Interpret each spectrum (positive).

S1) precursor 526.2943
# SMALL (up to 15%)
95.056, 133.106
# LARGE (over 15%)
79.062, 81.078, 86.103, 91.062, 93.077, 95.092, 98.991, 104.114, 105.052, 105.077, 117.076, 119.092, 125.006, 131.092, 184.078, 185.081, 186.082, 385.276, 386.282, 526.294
Precursor ion composition C27H45NO7P+; no structure assigned. Elutes at 2.9 min.
Peaks: 184.078 C12H10NO+; 385.276 C25H37O3+; 526.294 C27H45NO7P+ precursor

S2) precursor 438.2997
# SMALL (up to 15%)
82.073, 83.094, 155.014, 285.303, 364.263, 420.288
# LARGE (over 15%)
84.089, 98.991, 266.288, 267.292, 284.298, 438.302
[M+H]+ of C21H44NO6P. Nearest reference: LPE O-16:1; the fit is partial. Double-bond position and branching are not determined. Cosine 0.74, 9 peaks. Elutes at 3.1 min.
Peaks: 266.288 C18H36N+; 284.298 C18H38NO+; 364.263 C18H39NO4P+ loss of C3H6O2; 420.288 C21H43NO5P+ loss of H2O; 438.302 C21H45NO6P+ precursor

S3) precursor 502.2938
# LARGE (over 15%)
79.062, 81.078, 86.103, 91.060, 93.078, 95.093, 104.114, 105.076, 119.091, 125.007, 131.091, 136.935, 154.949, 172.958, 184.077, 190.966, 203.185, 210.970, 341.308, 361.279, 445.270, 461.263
The ion is best explained as C25H45NO7P+. Elutes at 3.2 min.
Peaks: 184.077 C12H10NO+; 341.308 C21H41O3+; 445.270 C23H42O6P+ loss of C2H3NO

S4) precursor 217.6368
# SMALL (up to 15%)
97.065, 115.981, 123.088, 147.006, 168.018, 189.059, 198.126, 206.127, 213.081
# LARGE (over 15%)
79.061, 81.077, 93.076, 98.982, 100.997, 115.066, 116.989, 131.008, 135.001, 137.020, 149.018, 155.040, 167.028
No annotation. Elutes at 3.6 min.

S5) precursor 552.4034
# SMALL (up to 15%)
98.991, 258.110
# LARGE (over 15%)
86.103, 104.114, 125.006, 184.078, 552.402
C28H58NO7P, seen as [M+H]+: LPC 20:0. Elutes at 3.6 min.
Peaks: 184.078 C12H10NO+; 258.110 C8H21NO6P+; 552.402 C28H59NO7P+ precursor

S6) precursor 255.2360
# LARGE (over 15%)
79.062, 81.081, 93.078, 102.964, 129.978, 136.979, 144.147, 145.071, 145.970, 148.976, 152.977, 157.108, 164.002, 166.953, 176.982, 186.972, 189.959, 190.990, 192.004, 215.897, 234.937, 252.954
Not annotated. Elutes at 3.8 min.

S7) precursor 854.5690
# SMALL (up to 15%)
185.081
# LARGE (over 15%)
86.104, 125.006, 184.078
Likely formula C50H80NO8P ([M+H]+, ion C50H81NO8P+). Likely class: Glycerophospholipids. Elutes at 5.1 min.
Peaks: 184.078 C12H10NO+

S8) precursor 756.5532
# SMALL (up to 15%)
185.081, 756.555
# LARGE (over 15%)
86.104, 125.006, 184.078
Likely formula C42H78NO8P ([M+H]+, ion C42H79NO8P+). Elutes at 5.2 min.
Peaks: 184.078 C12H10NO+; 756.555 C42H79NO8P+ precursor

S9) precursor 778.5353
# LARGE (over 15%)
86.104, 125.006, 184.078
Likely formula C44H76NO8P ([M+H]+, ion C44H77NO8P+). Likely class: Glycerophospholipids. Elutes at 5.3 min.
Peaks: 184.078 C12H10NO+

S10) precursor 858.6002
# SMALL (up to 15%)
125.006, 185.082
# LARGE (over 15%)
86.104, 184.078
Likely formula C50H84NO8P ([M+H]+, ion C50H85NO8P+). Elutes at 5.5 min.
Peaks: 184.078 C12H10NO+

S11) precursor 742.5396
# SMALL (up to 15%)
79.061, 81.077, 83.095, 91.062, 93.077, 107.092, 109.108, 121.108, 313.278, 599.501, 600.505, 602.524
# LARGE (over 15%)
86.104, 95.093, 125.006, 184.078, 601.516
Ion formula C41H77NO8P+; adduct and structure open. Elutes at 5.7 min.
Peaks: 184.078 C12H10NO+; 600.505 C38H66NO4+

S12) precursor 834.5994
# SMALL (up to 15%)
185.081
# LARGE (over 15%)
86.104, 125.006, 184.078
[M+H]+ of PC 40:6, C48H84NO8P. Elutes at 5.7 min.
Peaks: 184.078 C12H10NO+

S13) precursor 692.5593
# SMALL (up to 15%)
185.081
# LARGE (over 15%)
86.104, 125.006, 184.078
[M+H]+ of PC O-30:0, C38H78NO7P. Elutes at 5.7 min.
Peaks: 184.078 C12H10NO+

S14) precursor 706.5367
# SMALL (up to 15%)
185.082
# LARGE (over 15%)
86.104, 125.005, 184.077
Likely formula C38H76NO8P ([M+H]+, ion C38H77NO8P+). Elutes at 5.8 min.
Peaks: 184.077 C12H10NO+

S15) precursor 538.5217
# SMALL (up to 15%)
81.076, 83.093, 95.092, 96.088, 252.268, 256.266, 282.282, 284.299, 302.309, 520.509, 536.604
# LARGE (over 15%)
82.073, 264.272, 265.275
Lipid: Cer 18:1;O2/16:0 (C34H67NO3, [M+H]+). Double-bond positions are not determined. Elutes at 6.1 min.
Peaks: 252.268 C17H34N+; 256.266 C16H34NO+; 264.272 C18H34N+; 282.282 C18H36NO+; 302.309 C18H40NO2+; 520.509 C34H66NO2+ loss of H2O

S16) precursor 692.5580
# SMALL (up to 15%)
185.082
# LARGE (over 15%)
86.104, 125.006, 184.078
[M+H]+ of PC O-30:0, C38H78NO7P. Elutes at 6.4 min.
Peaks: 184.078 C12H10NO+

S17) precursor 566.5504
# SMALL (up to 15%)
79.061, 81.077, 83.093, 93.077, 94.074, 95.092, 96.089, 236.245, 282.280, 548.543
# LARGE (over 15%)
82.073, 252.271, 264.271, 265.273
Fragments are those of a ceramide. Mass fits Cer 18:1;O2/18:0, C36H71NO3, as [M+H]+. Elutes at 6.4 min.
Peaks: 252.271 C17H34N+; 264.271 C18H34N+; 282.280 C18H36NO+; 548.543 C36H70NO2+ loss of H2O

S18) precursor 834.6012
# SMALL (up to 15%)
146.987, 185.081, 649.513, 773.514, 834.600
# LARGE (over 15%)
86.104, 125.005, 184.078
Likely formula C48H84NO8P ([M+H]+, ion C48H85NO8P+). Likely class: Glycerophospholipids. Elutes at 6.6 min.
Peaks: 184.078 C12H10NO+; 834.600 C48H85NO8P+ precursor

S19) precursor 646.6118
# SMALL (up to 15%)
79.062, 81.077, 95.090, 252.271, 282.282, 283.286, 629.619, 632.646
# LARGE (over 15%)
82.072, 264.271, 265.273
Cer 18:1;O2/24:2, C42H79NO3, [M+H]+; ceramide by its class-specific fragments. Elutes at 6.8 min.
Peaks: 252.271 C17H34N+; 264.271 C18H34N+; 282.282 C18H36NO+

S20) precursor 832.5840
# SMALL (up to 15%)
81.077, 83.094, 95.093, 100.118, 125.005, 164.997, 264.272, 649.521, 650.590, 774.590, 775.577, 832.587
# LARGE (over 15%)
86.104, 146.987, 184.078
[M+H]+ of PC 40:7, C48H82NO8P. Elutes at 7.0 min.
Peaks: 184.078 C12H10NO+

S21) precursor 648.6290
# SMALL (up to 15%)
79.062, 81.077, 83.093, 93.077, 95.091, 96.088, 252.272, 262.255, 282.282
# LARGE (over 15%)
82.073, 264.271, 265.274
ceramide; Cer 18:1;O2/24:1; C42H81NO3; [M+H]+. Elutes at 7.5 min.
Peaks: 252.272 C17H34N+; 262.255 C18H32N+; 264.271 C18H34N+; 282.282 C18H36NO+

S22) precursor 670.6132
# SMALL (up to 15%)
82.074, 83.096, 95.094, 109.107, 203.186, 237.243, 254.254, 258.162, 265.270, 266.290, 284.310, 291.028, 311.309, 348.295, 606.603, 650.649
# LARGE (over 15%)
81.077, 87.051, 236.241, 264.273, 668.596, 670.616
Unassigned. Elutes at 7.6 min.

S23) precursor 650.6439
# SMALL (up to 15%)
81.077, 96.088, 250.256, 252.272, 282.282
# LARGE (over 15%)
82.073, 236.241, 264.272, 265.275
Head-group and chain ions give ceramide: Cer 18:1;O2/24:0, C42H83NO3, [M+H]+. Double-bond positions are not determined. Elutes at 7.7 min.
Peaks: 250.256 C17H32N+; 252.272 C17H34N+; 264.272 C18H34N+; 282.282 C18H36NO+

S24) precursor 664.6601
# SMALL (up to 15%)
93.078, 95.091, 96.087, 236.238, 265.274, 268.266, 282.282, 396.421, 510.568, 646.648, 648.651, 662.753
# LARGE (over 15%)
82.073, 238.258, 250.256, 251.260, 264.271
Cer 43:1;O2, C43H85NO3, [M+H]+; ceramide by its class-specific fragments. Elutes at 7.9 min.
Peaks: 236.238 C16H30N+; 250.256 C17H32N+; 264.271 C18H34N+; 268.266 C17H34NO+; 282.282 C18H36NO+; 396.421 C26H54NO+; 646.648 C43H84NO2+ loss of H2O

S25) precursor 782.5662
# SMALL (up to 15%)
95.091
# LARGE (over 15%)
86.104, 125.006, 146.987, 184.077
[M+H]+ of PC 36:4, C44H80NO8P. Elutes at 8.5 min.
Peaks: 184.077 C12H10NO+

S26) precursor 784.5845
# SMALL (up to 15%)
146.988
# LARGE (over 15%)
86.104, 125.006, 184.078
Likely formula C44H82NO8P ([M+H]+, ion C44H83NO8P+). Elutes at 8.6 min.
Peaks: 184.078 C12H10NO+

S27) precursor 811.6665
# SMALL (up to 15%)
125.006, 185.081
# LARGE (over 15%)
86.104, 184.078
Likely formula C47H91N2O6P ([M+H]+, ion C47H92N2O6P+). Likely class: Sphingolipids. Elutes at 8.9 min.
Peaks: 184.078 C12H10NO+

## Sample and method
Source: Mus musculus
Acquired on: impact
Sample metadata: treatment: Leishmania major infection; material: ear tissue, lesion site or matched center; time: 8 weeks post-infection; extract: organic (dichloromethane:methanol 3:1)
Data set: Leishmania major ear infection Apr 2017
MassIVE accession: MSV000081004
